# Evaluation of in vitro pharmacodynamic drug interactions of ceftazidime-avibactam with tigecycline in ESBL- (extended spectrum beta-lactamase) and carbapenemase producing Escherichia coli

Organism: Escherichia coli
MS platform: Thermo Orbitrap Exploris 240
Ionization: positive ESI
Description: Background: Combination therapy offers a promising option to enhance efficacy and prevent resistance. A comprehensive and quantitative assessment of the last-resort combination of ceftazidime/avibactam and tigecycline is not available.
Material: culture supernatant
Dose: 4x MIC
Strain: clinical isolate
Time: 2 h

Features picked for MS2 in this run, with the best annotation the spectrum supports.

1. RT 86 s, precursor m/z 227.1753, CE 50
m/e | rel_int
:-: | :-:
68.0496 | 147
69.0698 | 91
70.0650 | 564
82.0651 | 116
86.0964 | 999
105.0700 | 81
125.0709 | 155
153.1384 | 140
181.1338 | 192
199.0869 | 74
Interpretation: The ion is C12H23N2O2+.
Assigned peaks: 68.0496 C4H6N+; 69.0698 C5H9+; 70.0650 C4H8N+; 82.0651 C5H8N+; 86.0964 C5H12N+; 105.0700 C8H9+; 125.0709 C6H9N2O+; 153.1384 C9H17N2+ (loss of C3H6O2); 181.1338 C10H17N2O+ (loss of C2H6O)

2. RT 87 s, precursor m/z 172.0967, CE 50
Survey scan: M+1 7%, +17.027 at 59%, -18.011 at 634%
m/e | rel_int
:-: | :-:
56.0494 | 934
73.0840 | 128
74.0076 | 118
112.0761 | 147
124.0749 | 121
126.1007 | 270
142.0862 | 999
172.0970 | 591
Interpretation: The ion is C8H14NO3+.
Assigned peaks: 56.0494 C3H6N+; 112.0761 C6H10NO+ (loss of C2H4O2); 124.0749 C7H10NO+ (loss of CH4O2); 142.0862 C7H12NO2+ (loss of CH2O); 172.0970 C8H14NO3+ (precursor)

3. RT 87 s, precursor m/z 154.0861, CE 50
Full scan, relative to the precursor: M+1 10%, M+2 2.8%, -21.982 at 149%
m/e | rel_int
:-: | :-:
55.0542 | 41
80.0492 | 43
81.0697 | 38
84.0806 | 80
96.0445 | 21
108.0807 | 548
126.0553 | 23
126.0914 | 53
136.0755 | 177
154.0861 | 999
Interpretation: The ion is C8H12NO2+.
Assigned peaks: 55.0542 C4H7+ (loss of C4H5NO2); 80.0492 C5H6N+ (loss of C3H6O2); 81.0697 C6H9+ (loss of C2H3NO2); 84.0806 C5H10N+ (loss of C3H2O2); 108.0807 C7H10N+ (loss of CH2O2); 126.0553 C6H8NO2+ (loss of C2H4); 126.0914 C7H12NO+ (loss of CO); 136.0755 C8H10NO+ (loss of H2O); 154.0861 C8H12NO2+ (precursor)
Possible structures for C8H11NO2 [M+H]+ (probability): 3-pyrrolidin-1-yl-2H-furan-5-one, O=C1C=C(N2CCCC2)CO1, p=12%; not listed, p=88%

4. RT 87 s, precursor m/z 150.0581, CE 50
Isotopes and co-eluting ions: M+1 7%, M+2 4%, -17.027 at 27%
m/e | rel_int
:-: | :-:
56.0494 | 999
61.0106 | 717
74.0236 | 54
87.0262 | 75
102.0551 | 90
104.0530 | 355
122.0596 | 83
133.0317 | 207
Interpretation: Methionine, C5H11NO2S, [M+H]+, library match (level 2). SMILES CSCCC(N)C(=O)O.
Assigned peaks: 56.0494 C3H6N+ (loss of C2H6O2S); 61.0106 C2H5S+ (loss of C3H7NO2); 74.0236 C2H4NO2+ (loss of C3H8S); 87.0262 C4H7S+ (loss of CH5NO2); 102.0551 C4H8NO2+ (loss of CH4S); 104.0530 C4H10NS+ (loss of CH2O2); 133.0317 C5H9O2S+ (loss of NH3)

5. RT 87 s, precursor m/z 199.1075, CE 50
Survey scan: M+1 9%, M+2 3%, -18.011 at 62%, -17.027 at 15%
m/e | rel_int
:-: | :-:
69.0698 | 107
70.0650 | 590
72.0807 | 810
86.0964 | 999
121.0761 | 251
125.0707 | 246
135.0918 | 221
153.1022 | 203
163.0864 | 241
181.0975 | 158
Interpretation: Ion C9H15N2O3+, likely [M+H]+ of C9H14N2O3; structure open.
Assigned peaks: 69.0698 C5H9+; 70.0650 C4H8N+; 72.0807 C4H10N+; 86.0964 C5H12N+; 121.0761 C7H9N2+ (loss of C2H6O3); 125.0707 C6H9N2O+ (loss of C3H6O2); 135.0918 C8H11N2+ (loss of CH2O2 + H2O); 153.1022 C8H13N2O+ (loss of CH2O2); 163.0864 C9H11N2O+ (loss of 2 H2O); 181.0975 C9H13N2O2+ (loss of H2O)

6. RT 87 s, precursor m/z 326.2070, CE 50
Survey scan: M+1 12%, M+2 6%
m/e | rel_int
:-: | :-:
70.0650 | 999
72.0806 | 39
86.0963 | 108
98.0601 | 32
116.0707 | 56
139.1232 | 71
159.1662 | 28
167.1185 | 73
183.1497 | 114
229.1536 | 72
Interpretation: Ion C16H28N3O4+, likely [M+H]+ of C16H27N3O4; structure open.
Assigned peaks: 70.0650 C4H8N+; 86.0963 C5H12N+; 116.0707 C5H10NO2+; 139.1232 C8H15N2+; 167.1185 C9H15N2O+; 183.1497 C10H19N2O+; 229.1536 C11H21N2O3+ (loss of C5H7NO)
Possible structures for C16H27N3O4 [M+H]+ (probability): Pro-Ile-Pro, CCC(C)C(NC(=O)C1CCCN1)C(=O)N1CCCC1C(=O)O, p=15%; Ile-Pro-Pro, CCC(C)C(N)C(=O)N1CCCC1C(=O)N1CCCC1C(=O)O, p=8%; Pro-Leu-Pro, CC(C)CC(NC(=O)C1CCCN1)C(=O)N1CCCC1C(=O)O, p=7%; not listed, p=70%

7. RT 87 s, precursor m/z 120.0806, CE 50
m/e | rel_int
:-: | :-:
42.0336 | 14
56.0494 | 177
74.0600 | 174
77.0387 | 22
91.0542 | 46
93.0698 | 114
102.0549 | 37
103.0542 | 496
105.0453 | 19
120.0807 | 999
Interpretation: The ion is C8H10N+.
Assigned peaks: 56.0494 C3H6N+ (loss of C5H4); 77.0387 C6H5+ (loss of C2H5N); 91.0542 C7H7+ (loss of CH3N); 93.0698 C7H9+ (loss of HCN); 103.0542 C8H7+ (loss of NH3); 120.0807 C8H10N+ (precursor)

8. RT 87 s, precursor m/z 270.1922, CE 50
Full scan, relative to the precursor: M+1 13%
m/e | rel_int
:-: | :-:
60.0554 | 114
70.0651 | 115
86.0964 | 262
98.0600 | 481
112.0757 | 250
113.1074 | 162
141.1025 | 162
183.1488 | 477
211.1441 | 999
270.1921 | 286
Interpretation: Ion C12H24N5O2+, likely [M+H]+ of C12H23N5O2; structure open.
Assigned peaks: 70.0651 C4H8N+; 86.0964 C5H12N+; 98.0600 C5H8NO+; 112.0757 C6H10NO+; 113.1074 C6H13N2+; 141.1025 C7H13N2O+; 183.1488 C10H19N2O+ (loss of C2H5N3O); 211.1441 C11H19N2O2+ (loss of CH5N3); 270.1921 C12H24N5O2+ (precursor)
Possible structures for C12H23N5O2 [M+H]+ (probability): cyclo(L-Leu-Arg), CC(C)CC1NC(=O)C(CCCNC(=N)N)NC1=O, p=44%; CCC(C)C1NC(=O)C(CCCNC(=N)N)NC1=O (in silico), p=7%; not listed, p=49%

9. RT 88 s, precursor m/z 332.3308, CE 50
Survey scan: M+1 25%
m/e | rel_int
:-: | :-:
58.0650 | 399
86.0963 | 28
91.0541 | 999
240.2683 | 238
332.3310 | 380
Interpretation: The ion is C23H42N+.
Assigned peaks: 58.0650 C3H8N+; 91.0541 C7H7+; 240.2683 C16H34N+ (loss of C7H8); 332.3310 C23H42N+ (precursor)

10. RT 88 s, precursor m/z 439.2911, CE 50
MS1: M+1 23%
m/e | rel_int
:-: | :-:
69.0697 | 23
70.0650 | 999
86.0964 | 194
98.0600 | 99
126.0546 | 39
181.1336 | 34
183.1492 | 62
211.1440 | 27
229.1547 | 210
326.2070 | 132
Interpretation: Ion C22H39N4O5+, likely [M+H]+ of C22H38N4O5; structure open.
Assigned peaks: 70.0650 C4H8N+; 86.0964 C5H12N+; 98.0600 C5H8NO+; 183.1492 C10H19N2O+; 229.1547 C11H21N2O3+; 326.2070 C16H28N3O4+
Possible structures for C22H38N4O5 [M+H]+ (probability): CC(C)CC(N)C(=O)N1CCCC1C(=O)N1CCCC1C(=O)NC(CC(C)C)C(=O)O, p=4%; CCC(C)C(NC(=O)C1CCCN1C(=O)C1CCCN1C(=O)C(N)CC(C)C)C(=O)O (in silico), p=4%; CCC(C)C(N)C(=O)N1CCCC1C(=O)N1CCCC1C(=O)NC(C(=O)O)C(C)CC (in silico), p=3%; CCC(C)C(N)C(=O)N1CCCC1C(=O)N1CCCC1C(=O)NC(CC(C)C)C(=O)O (in silico), p=3%; not listed, p=86%

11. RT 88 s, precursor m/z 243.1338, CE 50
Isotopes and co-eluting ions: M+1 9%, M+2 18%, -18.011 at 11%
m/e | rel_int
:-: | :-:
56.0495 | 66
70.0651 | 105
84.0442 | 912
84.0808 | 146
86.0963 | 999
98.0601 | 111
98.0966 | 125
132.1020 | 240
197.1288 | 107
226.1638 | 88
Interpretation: The ion is C11H19N2O4+.
Assigned peaks: 56.0495 C3H6N+; 70.0651 C4H8N+; 84.0442 C4H6NO+; 84.0808 C5H10N+; 86.0963 C5H12N+; 98.0601 C5H8NO+; 98.0966 C6H12N+; 132.1020 C6H14NO2+; 197.1288 C10H17N2O2+ (loss of CH2O2)

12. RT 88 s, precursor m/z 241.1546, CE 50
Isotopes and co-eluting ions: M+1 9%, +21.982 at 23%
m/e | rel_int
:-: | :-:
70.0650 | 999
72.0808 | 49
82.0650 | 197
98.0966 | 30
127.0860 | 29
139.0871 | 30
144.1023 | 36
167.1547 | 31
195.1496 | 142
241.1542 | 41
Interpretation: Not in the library, but it fragments like Pro-ile (CCC(C)C(NC(=O)C1CCCN1)C(=O)O) offset by +12.0000 = +C. (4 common, 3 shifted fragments) That gives C12H20N2O3 ([M+H]+). Treat the relationship as a lead only.
Assigned peaks: 70.0650 C4H8N+; 72.0808 C4H10N+; 82.0650 C5H8N+; 98.0966 C6H12N+; 144.1023 C7H14NO2+ (loss of C5H7NO); 195.1496 C11H19N2O+ (loss of CH2O2); 241.1542 C12H21N2O3+ (precursor)

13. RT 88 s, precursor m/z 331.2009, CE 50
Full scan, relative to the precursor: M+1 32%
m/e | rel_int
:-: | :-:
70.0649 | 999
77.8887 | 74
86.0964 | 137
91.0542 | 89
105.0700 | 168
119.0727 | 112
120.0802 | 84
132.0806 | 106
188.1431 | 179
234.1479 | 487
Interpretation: The ion is C19H27N2O3+. Class: Carboxylic acids and derivatives.
Assigned peaks: 70.0649 C4H8N+; 86.0964 C5H12N+; 91.0542 C7H7+; 105.0700 C8H9+; 119.0727 C8H9N+•; 120.0802 C8H10N+; 132.0806 C9H10N+; 188.1431 C13H18N+; 234.1479 C14H20NO2+ (loss of C5H7NO)

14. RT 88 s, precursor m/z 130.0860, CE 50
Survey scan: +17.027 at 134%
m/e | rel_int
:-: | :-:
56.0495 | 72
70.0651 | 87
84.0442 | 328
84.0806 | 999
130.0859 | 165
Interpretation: Ion C6H12NO2+, likely [M+H]+ of C6H11NO2; structure open.
Assigned peaks: 56.0495 C3H6N+ (loss of C3H6O2); 70.0651 C4H8N+ (loss of C2H4O2); 84.0442 C4H6NO+ (loss of C2H6O); 84.0806 C5H10N+ (loss of CH2O2); 130.0859 C6H12NO2+ (precursor)
Possible structures for C6H11NO2 [M+H]+ (probability): Pipecolic acid, O=C(O)C1CCCCN1, p=35%; not listed, p=65%

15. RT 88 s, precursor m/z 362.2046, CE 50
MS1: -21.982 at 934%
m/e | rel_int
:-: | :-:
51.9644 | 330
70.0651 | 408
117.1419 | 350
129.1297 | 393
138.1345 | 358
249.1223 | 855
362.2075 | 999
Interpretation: Unassigned.

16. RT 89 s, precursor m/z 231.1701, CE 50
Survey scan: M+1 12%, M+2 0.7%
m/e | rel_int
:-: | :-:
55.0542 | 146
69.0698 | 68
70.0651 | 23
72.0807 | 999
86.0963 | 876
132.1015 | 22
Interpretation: Level 2: ValylIsoleucine | C11H22N2O3 | [M+H]+ | CCC(C)C(NC(=O)C(N)C(C)C)C(=O)O A positional isomer or stereoisomer could give the same spectrum.
Assigned peaks: 55.0542 C4H7+; 70.0651 C4H8N+; 72.0807 C4H10N+; 86.0963 C5H12N+; 132.1015 C6H14NO2+ (loss of C5H9NO)

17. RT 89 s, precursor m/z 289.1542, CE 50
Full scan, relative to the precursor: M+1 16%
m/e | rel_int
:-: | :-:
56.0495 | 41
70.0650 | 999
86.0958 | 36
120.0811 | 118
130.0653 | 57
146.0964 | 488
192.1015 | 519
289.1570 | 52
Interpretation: Ion C16H21N2O3+, likely [M+H]+ of C16H20N2O3; structure open.
Assigned peaks: 56.0495 C3H6N+; 70.0650 C4H8N+; 120.0811 C8H10N+; 130.0653 C9H8N+; 146.0964 C10H12N+; 192.1015 C11H14NO2+ (loss of C5H7NO); 289.1570 C16H21N2O3+ (precursor)

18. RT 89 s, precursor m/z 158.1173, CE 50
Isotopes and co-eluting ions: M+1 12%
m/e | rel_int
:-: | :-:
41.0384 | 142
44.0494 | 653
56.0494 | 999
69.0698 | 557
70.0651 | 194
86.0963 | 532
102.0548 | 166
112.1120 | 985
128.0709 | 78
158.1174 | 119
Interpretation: The ion is C8H16NO2+. Class: Carboxylic acids and derivatives.
Assigned peaks: 41.0384 C3H5+; 44.0494 C2H6N+; 56.0494 C3H6N+; 69.0698 C5H9+ (loss of C3H7NO2); 70.0651 C4H8N+ (loss of C4H8O2); 86.0963 C5H12N+ (loss of C3H4O2); 102.0548 C4H8NO2+ (loss of C4H8); 112.1120 C7H14N+ (loss of CH2O2); 128.0709 C6H10NO2+ (loss of C2H6); 158.1174 C8H16NO2+ (precursor)

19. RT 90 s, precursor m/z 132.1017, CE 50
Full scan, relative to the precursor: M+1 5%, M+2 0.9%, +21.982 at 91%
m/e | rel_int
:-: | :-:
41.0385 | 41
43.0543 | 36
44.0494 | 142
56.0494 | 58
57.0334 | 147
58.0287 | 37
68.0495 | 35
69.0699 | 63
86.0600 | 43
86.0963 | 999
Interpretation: [M+H]+ of C6H13NO2. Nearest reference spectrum Leucine, CC(C)CC(N)C(=O)O; the fit is partial, so an isomer is as likely. The spectrum does not separate it from Norleucine (CCCCC(N)C(=O)O).
Assigned peaks: 41.0385 C3H5+ (loss of C3H9NO2); 43.0543 C3H7+ (loss of C3H7NO2); 44.0494 C2H6N+ (loss of C4H8O2); 69.0699 C5H9+ (loss of CH5NO2); 86.0963 C5H12N+ (loss of CH2O2)

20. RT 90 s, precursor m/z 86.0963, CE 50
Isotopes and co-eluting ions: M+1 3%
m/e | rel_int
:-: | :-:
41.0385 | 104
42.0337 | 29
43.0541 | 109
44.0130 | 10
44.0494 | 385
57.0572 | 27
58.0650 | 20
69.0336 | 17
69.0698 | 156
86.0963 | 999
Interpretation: The ion is C5H12N+. May be an in-source fragment.
Assigned peaks: 41.0385 C3H5+ (loss of C2H7N); 42.0337 C2H4N+ (loss of C3H8); 43.0541 C3H7+ (loss of C2H5N); 44.0494 C2H6N+ (loss of C3H6); 58.0650 C3H8N+ (loss of C2H4); 69.0698 C5H9+ (loss of NH3); 86.0963 C5H12N+ (precursor)

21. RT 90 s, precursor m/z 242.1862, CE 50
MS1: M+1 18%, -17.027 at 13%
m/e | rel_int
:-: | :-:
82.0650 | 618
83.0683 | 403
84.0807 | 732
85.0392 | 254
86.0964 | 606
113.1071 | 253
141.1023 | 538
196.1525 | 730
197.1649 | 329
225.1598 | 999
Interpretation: The ion is C12H24N3O2+.
Assigned peaks: 82.0650 C5H8N+; 84.0807 C5H10N+; 85.0392 C3H5N2O+; 86.0964 C5H12N+; 113.1071 C6H13N2+; 141.1023 C7H13N2O+; 197.1649 C11H21N2O+ (loss of CH3NO); 225.1598 C12H21N2O2+ (loss of NH3)
Possible structures for C12H23N3O2 [M+H]+ (probability): 3-(4-aminobutyl)-6-(2-methylpropyl)piperazine-2,5-dione, CC(C)CC1NC(=O)C(CCCCN)NC1=O, p=34%; 3-(4-aminobutyl)-6-[(2S)-butan-2-yl]piperazine-2,5-dione, CCC(C)C1NC(=O)C(CCCCN)NC1=O (in silico), p=12%; not listed, p=54%

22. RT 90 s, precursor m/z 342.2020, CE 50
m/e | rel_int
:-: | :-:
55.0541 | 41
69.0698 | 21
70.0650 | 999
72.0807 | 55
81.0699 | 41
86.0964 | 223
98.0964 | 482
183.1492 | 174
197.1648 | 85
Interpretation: Ion C16H28N3O5+, likely [M+H]+ of C16H27N3O5; structure open.
Assigned peaks: 55.0541 C4H7+; 70.0650 C4H8N+; 72.0807 C4H10N+; 81.0699 C6H9+; 86.0964 C5H12N+; 98.0964 C6H12N+; 183.1492 C10H19N2O+; 197.1648 C11H21N2O+

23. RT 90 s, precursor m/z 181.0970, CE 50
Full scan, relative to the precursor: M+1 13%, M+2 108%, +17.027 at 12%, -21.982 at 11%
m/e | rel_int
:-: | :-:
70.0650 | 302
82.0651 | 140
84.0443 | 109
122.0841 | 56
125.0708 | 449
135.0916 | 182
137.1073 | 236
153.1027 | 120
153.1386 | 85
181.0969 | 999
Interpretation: The ion is C9H13N2O2+.
Assigned peaks: 70.0650 C4H8N+; 82.0651 C5H8N+ (loss of C4H5NO2); 84.0443 C4H6NO+ (loss of C5H7NO); 122.0841 C7H10N2+•; 125.0708 C6H9N2O+ (loss of C3H4O); 135.0916 C8H11N2+ (loss of CH2O2); 137.1073 C8H13N2+ (loss of CO2); 153.1027 C8H13N2O+ (loss of CO); 181.0969 C9H13N2O2+ (precursor)

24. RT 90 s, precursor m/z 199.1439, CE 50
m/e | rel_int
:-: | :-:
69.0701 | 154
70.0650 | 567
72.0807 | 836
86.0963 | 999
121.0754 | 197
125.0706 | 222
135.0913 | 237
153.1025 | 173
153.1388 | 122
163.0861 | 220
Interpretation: The ion is C10H19N2O2+.
Assigned peaks: 69.0701 C5H9+; 70.0650 C4H8N+; 72.0807 C4H10N+; 86.0963 C5H12N+; 121.0754 C7H9N2+ (loss of C3H10O2); 125.0706 C6H9N2O+ (loss of C4H10O); 135.0913 C8H11N2+ (loss of C2H8O2); 153.1025 C8H13N2O+ (loss of C2H6O); 153.1388 C9H17N2+ (loss of CH2O2)
Possible structures for C10H18N2O2 [M+H]+ (probability): 3,6-Diisopropylpiperazine-2,5-dione, CC(C)C1NC(=O)C(C(C)C)NC1=O, p=22%; 3-propan-2-yl-6-propylpiperazine-2,5-dione, CCCC1NC(=O)C(C(C)C)NC1=O, p=14%; not listed, p=64%

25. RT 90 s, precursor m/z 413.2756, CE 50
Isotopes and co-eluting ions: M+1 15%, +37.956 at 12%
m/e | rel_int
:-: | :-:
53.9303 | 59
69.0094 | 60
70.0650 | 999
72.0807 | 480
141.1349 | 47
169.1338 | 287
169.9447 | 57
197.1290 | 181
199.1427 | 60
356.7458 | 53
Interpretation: Ion C20H37N4O5+, likely [M+H]+ of C20H36N4O5; structure open.
Assigned peaks: 70.0650 C4H8N+; 72.0807 C4H10N+; 169.1338 C9H17N2O+; 197.1290 C10H17N2O2+
Possible structures for C20H36N4O5 [M+H]+ (probability): CC(C)C(NC(=O)C(NC(=O)C(NC(=O)C1CCCN1)C(C)C)C(C)C)C(=O)O (in silico), p=20%; not listed, p=80%

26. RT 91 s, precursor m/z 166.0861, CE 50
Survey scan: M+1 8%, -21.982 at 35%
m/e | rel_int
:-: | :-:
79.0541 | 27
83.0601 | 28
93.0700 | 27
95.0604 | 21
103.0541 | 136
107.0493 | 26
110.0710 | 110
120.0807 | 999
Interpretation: The ion is C9H12NO2+. May be an in-source fragment.
Assigned peaks: 103.0541 C8H7+ (loss of CH5NO2); 120.0807 C8H10N+ (loss of CH2O2)

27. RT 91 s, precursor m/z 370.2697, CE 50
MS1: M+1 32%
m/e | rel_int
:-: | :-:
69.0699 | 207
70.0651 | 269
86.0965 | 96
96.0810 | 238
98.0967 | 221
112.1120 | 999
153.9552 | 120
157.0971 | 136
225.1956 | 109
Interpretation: Ion C19H36N3O4+, likely [M+H]+ of C19H35N3O4; structure open.
Assigned peaks: 69.0699 C5H9+; 70.0651 C4H8N+; 86.0965 C5H12N+; 96.0810 C6H10N+; 98.0967 C6H12N+; 112.1120 C7H14N+; 157.0971 C7H13N2O2+; 225.1956 C13H25N2O+

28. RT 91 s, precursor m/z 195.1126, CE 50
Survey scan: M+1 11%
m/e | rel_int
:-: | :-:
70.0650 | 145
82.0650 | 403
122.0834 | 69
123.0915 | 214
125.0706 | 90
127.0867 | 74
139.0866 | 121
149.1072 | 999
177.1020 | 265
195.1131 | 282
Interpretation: Ion C10H15N2O2+, likely [M+H]+ of C10H14N2O2; structure open.
Assigned peaks: 70.0650 C4H8N+; 82.0650 C5H8N+; 123.0915 C7H11N2+ (loss of C3H4O2); 125.0706 C6H9N2O+ (loss of C4H6O); 127.0867 C6H11N2O+ (loss of C4H4O); 139.0866 C7H11N2O+ (loss of C3H4O); 149.1072 C9H13N2+ (loss of CH2O2); 177.1020 C10H13N2O+ (loss of H2O); 195.1131 C10H15N2O2+ (precursor)

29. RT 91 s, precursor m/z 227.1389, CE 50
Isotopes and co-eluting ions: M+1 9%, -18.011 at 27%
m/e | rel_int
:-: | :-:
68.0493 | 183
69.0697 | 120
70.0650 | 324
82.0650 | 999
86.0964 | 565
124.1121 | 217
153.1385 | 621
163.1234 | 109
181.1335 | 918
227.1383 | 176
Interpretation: Ion C11H19N2O3+, likely [M+H]+ of C11H18N2O3; structure open.
Assigned peaks: 68.0493 C4H6N+; 69.0697 C5H9+; 70.0650 C4H8N+; 82.0650 C5H8N+; 86.0964 C5H12N+; 124.1121 C8H14N+; 153.1385 C9H17N2+ (loss of C2H2O3); 163.1234 C10H15N2+ (loss of CH2O2 + H2O); 181.1335 C10H17N2O+ (loss of CH2O2); 227.1383 C11H19N2O3+ (precursor)
Possible structures for C11H18N2O3 [M+H]+ (probability): CC(C)C(NC(=O)C1=NCCCC1)C(=O)O (in silico), p=17%; not listed, p=83%

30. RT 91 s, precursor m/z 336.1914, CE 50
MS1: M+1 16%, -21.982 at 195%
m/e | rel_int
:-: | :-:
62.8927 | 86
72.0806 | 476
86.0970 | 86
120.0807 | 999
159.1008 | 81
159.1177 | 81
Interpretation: The ion is C17H26N3O4+.
Assigned peaks: 72.0806 C4H10N+; 86.0970 C5H12N+; 120.0807 C8H10N+; 159.1008 C8H15O3+; 159.1177 C12H15+
Possible structures for C17H25N3O4 [M+H]+ (probability): Phe-Val-Ala, CC(NC(=O)C(NC(=O)C(N)Cc1ccccc1)C(C)C)C(=O)O, p=7%; Phe-Ala-Val, CC(NC(=O)C(N)Cc1ccccc1)C(=O)NC(C(=O)O)C(C)C, p=4%; not listed, p=89%
